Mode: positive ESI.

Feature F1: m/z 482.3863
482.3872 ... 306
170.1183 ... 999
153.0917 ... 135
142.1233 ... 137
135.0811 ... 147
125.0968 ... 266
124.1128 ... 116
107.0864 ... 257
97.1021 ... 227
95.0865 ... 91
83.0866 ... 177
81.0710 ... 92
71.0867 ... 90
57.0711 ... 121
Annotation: The ion is C28H52NO5+. This ion alone may not settle the call. Estimated probability 0.98. Observed at 10.4 min.
Assigned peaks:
57.0711: C4H9+
71.0867: C5H11+
81.0710: C6H9+
83.0866: C6H11+
95.0865: C7H11+
97.1021: C7H13+
107.0864: C8H11+
124.1128: C8H14N+
125.0968: C8H13O+
142.1233: C8H16NO+
153.0917: C9H13O2+
170.1183: C9H16NO2+
482.3872: C28H52NO5+ precursor

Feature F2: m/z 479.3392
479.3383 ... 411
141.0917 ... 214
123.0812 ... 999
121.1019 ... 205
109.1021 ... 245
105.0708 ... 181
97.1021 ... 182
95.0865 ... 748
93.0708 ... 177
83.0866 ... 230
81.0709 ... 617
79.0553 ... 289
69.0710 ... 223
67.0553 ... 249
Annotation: The ion is C28H47O6+. Estimated probability 0.99. Observed at 10.4 min.
Assigned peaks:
67.0553: C5H7+
69.0710: C5H9+
79.0553: C6H7+
81.0709: C6H9+
83.0866: C6H11+
93.0708: C7H9+
95.0865: C7H11+
97.1021: C7H13+
105.0708: C8H9+
109.1021: C8H13+
141.0917: C8H13O2+
479.3383: C28H47O6+ precursor

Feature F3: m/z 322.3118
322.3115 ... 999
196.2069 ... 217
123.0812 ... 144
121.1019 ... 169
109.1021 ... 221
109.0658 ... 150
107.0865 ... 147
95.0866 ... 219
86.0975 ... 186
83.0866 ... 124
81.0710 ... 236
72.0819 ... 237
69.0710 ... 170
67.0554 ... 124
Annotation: Ion C21H40NO+; neutral C21H39NO, RDBE 3; structure open. Observed at 10.4 min.
Assigned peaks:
67.0554: C5H7+
69.0710: C5H9+
72.0819: C4H10N+
81.0710: C6H9+
83.0866: C6H11+
86.0975: C5H12N+
95.0866: C7H11+
107.0865: C8H11+
109.0658: C7H9O+
109.1021: C8H13+
196.2069: C13H26N+
322.3115: C21H40NO+ precursor

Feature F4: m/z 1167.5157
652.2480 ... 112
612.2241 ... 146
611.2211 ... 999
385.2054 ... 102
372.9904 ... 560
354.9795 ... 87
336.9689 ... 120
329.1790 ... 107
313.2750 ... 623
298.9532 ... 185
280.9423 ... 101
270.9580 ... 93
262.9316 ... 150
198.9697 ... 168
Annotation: No confident match or formula. Observed at 10.4 min.

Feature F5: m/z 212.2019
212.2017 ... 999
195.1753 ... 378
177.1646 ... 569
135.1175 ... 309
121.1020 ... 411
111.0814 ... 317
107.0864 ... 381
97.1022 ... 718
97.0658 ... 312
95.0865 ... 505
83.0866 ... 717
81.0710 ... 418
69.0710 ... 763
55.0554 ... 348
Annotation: The ion is C13H26NO+. Estimated probability 1.00. Observed at 10.4 min.
Assigned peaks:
55.0554: C4H7+
69.0710: C5H9+
81.0710: C6H9+
83.0866: C6H11+
95.0865: C7H11+
97.0658: C6H9O+
97.1022: C7H13+
107.0864: C8H11+
111.0814: C7H11O+
135.1175: C10H15+ (C3H11NO lost)
177.1646: C13H21+ (H2O + NH3 lost)
195.1753: C13H23O+ (NH3 lost)
212.2017: C13H26NO+ precursor

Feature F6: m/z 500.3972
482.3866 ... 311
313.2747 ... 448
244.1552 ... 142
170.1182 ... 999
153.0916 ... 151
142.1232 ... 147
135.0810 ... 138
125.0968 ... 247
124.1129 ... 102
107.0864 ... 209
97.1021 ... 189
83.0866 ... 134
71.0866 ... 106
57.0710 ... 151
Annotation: C28H54NO6+; most likely C28H53NO6 as [M+H]+. No structure assigned. Class: Glycerolipids. Estimated probability 0.99. Observed at 10.4 min.
Assigned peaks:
57.0710: C4H9+
71.0866: C5H11+
83.0866: C6H11+
97.1021: C7H13+
107.0864: C8H11+
124.1129: C8H14N+
125.0968: C8H13O+
142.1232: C8H16NO+
153.0916: C9H13O2+
170.1182: C9H16NO2+
244.1552: C12H22NO4+
313.2747: C19H37O3+
482.3866: C28H52NO5+ (H2O lost)

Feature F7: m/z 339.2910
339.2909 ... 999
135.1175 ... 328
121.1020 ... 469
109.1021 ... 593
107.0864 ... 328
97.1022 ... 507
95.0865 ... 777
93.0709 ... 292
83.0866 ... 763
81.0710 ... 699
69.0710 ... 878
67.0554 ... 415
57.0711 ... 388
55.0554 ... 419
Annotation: The ion is C21H39O3+. Class: Glycerolipids. Estimated probability 1.00. Observed at 10.3 min.
Assigned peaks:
55.0554: C4H7+
57.0711: C4H9+
67.0554: C5H7+
69.0710: C5H9+
81.0710: C6H9+
83.0866: C6H11+
93.0709: C7H9+
95.0865: C7H11+
97.1022: C7H13+
107.0864: C8H11+
109.1021: C8H13+
135.1175: C10H15+
339.2909: C21H39O3+ precursor

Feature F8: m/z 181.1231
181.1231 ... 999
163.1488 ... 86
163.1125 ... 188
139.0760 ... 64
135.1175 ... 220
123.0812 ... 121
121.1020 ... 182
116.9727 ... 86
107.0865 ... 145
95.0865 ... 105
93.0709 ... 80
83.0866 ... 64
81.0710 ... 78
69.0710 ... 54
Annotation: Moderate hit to Dihydroactinidiolide, CC1(C)CCCC2(C)OC(=O)C=C12; C11H16O2 as [M+H]+. The formula is firmer than the structure. Compound class: Organoheterocyclic compounds / Benzofurans. Observed at 10.4 min.
Assigned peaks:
69.0710: C5H9+
81.0710: C6H9+
83.0866: C6H11+ (C5H6O2 lost)
93.0709: C7H9+ (C4H8O2 lost)
95.0865: C7H11+ (C4H6O2 lost)
107.0865: C8H11+ (C3H6O2 lost)
135.1175: C10H15+ (CH2O2 lost)
139.0760: C8H11O2+ (C3H6 lost)
163.1125: C11H15O+ (H2O lost)
181.1231: C11H17O2+ precursor

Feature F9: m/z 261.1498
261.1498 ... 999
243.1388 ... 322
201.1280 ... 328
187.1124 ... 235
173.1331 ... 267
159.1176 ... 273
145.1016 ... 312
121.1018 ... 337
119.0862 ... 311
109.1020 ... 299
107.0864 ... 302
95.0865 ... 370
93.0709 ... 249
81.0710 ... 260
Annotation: The ion is C16H21O3+. Estimated probability 0.99. Observed at 10.4 min.
Assigned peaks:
81.0710: C6H9+
93.0709: C7H9+
95.0865: C7H11+
107.0864: C8H11+
109.1020: C8H13+
119.0862: C9H11+
145.1016: C11H13+
159.1176: C12H15+
173.1331: C13H17+ (C3H4O3 lost)
187.1124: C13H15O+ (C3H6O2 lost)
201.1280: C14H17O+ (C2H4O2 lost)
243.1388: C16H19O2+ (H2O lost)
261.1498: C16H21O3+ precursor

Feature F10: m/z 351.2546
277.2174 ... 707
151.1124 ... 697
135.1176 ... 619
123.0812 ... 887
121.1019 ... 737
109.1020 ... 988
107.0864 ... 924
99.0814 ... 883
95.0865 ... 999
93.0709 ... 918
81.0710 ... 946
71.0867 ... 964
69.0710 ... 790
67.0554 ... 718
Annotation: The ion is C21H35O4+. Estimated probability 1.00. Observed at 10.4 min.
Assigned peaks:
67.0554: C5H7+
69.0710: C5H9+
71.0867: C5H11+
81.0710: C6H9+
93.0709: C7H9+
95.0865: C7H11+
99.0814: C6H11O+
107.0864: C8H11+
109.1020: C8H13+
135.1176: C10H15+
151.1124: C10H15O+
277.2174: C18H29O2+ (C3H6O2 lost)

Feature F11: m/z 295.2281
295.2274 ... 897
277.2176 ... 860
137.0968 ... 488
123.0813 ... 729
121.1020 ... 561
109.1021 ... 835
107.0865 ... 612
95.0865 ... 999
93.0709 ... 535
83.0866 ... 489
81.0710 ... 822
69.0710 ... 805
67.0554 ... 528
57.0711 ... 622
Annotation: The ion is C18H31O3+. Estimated probability 1.00. Observed at 10.5 min.
Assigned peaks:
57.0711: C4H9+
67.0554: C5H7+
69.0710: C5H9+
81.0710: C6H9+
83.0866: C6H11+
93.0709: C7H9+
95.0865: C7H11+
107.0865: C8H11+
109.1021: C8H13+
137.0968: C9H13O+
277.2176: C18H29O2+ (H2O lost)
295.2274: C18H31O3+ precursor

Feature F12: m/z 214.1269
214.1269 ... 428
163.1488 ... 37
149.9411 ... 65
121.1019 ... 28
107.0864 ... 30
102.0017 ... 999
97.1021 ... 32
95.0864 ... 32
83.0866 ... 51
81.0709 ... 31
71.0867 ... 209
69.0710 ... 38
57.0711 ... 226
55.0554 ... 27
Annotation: [M+H]+ of C11H19NOS: Octhilinone, CCCCCCCCn1sccc1=O. Estimated probability 0.93. Observed at 10.4 min.
Assigned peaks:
57.0711: C4H9+ (*CCCC)
71.0867: C5H11+ (*CCCCC)
83.0866: C6H11+
102.0017: C3H4NOS+
214.1269: C11H20NOS+ precursor
Ranked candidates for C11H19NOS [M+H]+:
Octhilinone, CCCCCCCCn1sccc1=O (93%)
none of these (7%)

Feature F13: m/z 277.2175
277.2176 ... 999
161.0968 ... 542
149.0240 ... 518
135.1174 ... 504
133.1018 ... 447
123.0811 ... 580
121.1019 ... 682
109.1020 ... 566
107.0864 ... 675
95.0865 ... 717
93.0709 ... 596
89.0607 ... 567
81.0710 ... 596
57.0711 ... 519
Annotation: The ion is C18H29O2+. Estimated probability 1.00. Observed at 10.3 min.
Assigned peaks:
57.0711: C4H9+
81.0710: C6H9+
93.0709: C7H9+
95.0865: C7H11+
107.0864: C8H11+
109.1020: C8H13+
135.1174: C10H15+
161.0968: C11H13O+
277.2176: C18H29O2+ precursor

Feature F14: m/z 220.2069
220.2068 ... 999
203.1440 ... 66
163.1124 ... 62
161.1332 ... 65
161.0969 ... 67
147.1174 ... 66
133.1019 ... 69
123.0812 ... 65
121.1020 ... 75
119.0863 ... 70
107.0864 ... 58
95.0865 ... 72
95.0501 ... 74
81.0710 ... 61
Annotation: The ion is C15H26N+. Estimated probability 0.98. Observed at 10.5 min.
Assigned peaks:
81.0710: C6H9+
95.0865: C7H11+
107.0864: C8H11+
119.0863: C9H11+
147.1174: C11H15+ (C4H11N lost)
161.1332: C12H17+ (C3H9N lost)
220.2068: C15H26N+ precursor

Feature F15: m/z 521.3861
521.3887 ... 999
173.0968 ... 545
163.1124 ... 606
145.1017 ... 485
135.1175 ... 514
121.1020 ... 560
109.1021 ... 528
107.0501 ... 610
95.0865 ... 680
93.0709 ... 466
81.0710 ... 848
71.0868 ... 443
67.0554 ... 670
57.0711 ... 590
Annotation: The ion is C31H53O6+. Estimated probability 0.99. Observed at 10.5 min.
Assigned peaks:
57.0711: C4H9+
67.0554: C5H7+
71.0868: C5H11+
81.0710: C6H9+
93.0709: C7H9+
95.0865: C7H11+
107.0501: C7H7O+
109.1021: C8H13+
135.1175: C10H15+
145.1017: C11H13+
163.1124: C11H15O+
173.0968: C12H13O+
521.3887: C31H53O6+ precursor

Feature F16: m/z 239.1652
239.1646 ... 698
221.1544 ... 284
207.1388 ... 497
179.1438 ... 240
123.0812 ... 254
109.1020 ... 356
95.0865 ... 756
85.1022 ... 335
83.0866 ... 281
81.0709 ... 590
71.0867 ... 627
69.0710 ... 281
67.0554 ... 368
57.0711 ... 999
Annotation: The ion is C14H23O3+. May be an in-source fragment. Estimated probability 0.99. Observed at 10.4 min.
Assigned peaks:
57.0711: C4H9+
67.0554: C5H7+
69.0710: C5H9+
71.0867: C5H11+
81.0709: C6H9+
83.0866: C6H11+
85.1022: C6H13+
95.0865: C7H11+
109.1020: C8H13+
179.1438: C12H19O+ (C2H4O2 lost)
207.1388: C13H19O2+ (CH4O lost)
221.1544: C14H21O2+ (H2O lost)
239.1646: C14H23O3+ precursor

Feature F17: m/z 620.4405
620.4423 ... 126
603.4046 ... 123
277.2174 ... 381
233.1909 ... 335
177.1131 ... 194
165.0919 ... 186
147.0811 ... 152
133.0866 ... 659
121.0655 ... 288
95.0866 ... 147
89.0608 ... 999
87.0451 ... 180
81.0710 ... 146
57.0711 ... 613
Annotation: Level 3: related to the [M+NH4]+ ion of Nonoxynol-9, CCCCCCCCCc1ccc(OCCOCCOCCOCCOCCOCCOCCOCCOCCO)cc1, with -CH2 (-14.0157 Da). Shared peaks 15, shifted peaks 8. That gives C32H58O10 ([M+NH4]+). The formula is firmer than the structure. Observed at 10.5 min.
Assigned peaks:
57.0711: C4H9+
87.0451: C4H7O2+
89.0608: C4H9O2+
121.0655: C8H9O+
147.0811: C10H11O+
165.0919: C10H13O2+
177.1131: C8H17O4+
233.1909: C16H25O+
277.2174: C18H29O2+
620.4423: C32H62NO10+ precursor

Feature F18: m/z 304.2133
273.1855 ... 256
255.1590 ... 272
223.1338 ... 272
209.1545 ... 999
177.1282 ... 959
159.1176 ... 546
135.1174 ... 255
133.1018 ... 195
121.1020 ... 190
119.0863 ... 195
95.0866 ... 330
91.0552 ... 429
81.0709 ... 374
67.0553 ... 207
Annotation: C15H30NO5+; most likely C15H26O5 as [M+NH4]+. No structure assigned. Estimated probability 0.94. Observed at 10.4 min.
Assigned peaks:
67.0553: C5H7+
81.0709: C6H9+
91.0552: C7H7+
95.0866: C7H11+
119.0863: C9H11+
135.1174: C10H15+
159.1176: C12H15+
177.1282: C12H17O+
209.1545: C13H21O2+ (C2H9NO3 lost)
223.1338: C13H19O3+ (C2H11NO2 lost)

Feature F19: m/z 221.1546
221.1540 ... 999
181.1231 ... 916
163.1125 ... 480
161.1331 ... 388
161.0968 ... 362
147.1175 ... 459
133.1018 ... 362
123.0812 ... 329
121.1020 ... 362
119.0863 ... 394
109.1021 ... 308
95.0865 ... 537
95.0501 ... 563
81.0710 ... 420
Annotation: The ion is C14H21O2+. Estimated probability 1.00. Observed at 10.4 min.
Assigned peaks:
81.0710: C6H9+
95.0501: C6H7O+
95.0865: C7H11+
109.1021: C8H13+
119.0863: C9H11+
147.1175: C11H15+ (C3H6O2 lost)
161.0968: C11H13O+ (C3H8O lost)
161.1331: C12H17+ (C2H4O2 lost)
163.1125: C11H15O+ (C3H6O lost)
181.1231: C11H17O2+ (C3H4 lost)
221.1540: C14H21O2+ precursor

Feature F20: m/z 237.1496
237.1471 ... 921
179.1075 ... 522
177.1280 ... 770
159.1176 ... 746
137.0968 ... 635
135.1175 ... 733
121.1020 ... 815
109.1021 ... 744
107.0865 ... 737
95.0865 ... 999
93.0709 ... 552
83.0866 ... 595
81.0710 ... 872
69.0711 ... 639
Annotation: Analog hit: Eremofortin B | C=C(C)C1CC2(C)C(=CC1=O)C1OC1C(O)C2C | [M+H]+ | delta -12.0000 | -C. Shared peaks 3, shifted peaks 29. Likely C14H20O3, observed as [M+H]+. Treat the relationship as a lead only. Observed at 10.3 min.
Assigned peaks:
69.0711: C5H9+
81.0710: C6H9+
83.0866: C6H11+
93.0709: C7H9+
95.0865: C7H11+
107.0865: C8H11+
109.1021: C8H13+
135.1175: C10H15+
137.0968: C9H13O+
159.1176: C12H15+ (C2H6O3 lost)
177.1280: C12H17O+ (C2H4O2 lost)
179.1075: C11H15O2+ (C3H6O lost)

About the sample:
Listed for the study as a whole: Synechococcus, environmental samples
Acquired on: Q Exactive
Method: Pos mode, MS2
Dataset: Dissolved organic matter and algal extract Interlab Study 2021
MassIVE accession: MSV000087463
